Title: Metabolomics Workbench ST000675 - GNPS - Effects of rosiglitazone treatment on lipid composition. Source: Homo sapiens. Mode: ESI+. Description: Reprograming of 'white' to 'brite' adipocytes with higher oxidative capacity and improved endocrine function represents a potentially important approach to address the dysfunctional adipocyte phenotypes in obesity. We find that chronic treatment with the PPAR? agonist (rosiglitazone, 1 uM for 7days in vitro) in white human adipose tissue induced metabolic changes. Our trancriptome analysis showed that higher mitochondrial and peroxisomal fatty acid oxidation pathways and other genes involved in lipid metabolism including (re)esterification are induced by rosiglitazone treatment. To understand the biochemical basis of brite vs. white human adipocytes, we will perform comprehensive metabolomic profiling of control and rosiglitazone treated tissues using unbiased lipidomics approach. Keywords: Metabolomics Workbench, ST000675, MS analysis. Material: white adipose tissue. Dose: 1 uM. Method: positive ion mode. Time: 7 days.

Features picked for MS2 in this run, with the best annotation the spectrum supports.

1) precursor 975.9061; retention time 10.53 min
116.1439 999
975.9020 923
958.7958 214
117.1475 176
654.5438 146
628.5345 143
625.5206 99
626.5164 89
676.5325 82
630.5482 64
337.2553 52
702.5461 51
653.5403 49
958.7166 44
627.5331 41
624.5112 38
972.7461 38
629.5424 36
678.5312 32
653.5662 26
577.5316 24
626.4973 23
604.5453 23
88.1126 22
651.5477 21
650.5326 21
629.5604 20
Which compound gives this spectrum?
Unassigned.

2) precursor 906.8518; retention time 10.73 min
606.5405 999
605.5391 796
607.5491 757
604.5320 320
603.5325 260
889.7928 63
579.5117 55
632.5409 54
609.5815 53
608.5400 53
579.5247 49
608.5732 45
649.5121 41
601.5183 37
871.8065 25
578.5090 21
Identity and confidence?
No annotation.

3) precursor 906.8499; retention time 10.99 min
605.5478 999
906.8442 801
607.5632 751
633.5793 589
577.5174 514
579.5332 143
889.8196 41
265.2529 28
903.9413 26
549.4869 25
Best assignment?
Fragment formulas: 633.5793 C41H77O4+, 607.5632 C39H75O4+, 605.5478 C39H73O4+, 577.5174 C37H69O4+. [M+NH4]+ of TG 54:1, C57H108O6 (rule-based lipid annotation).
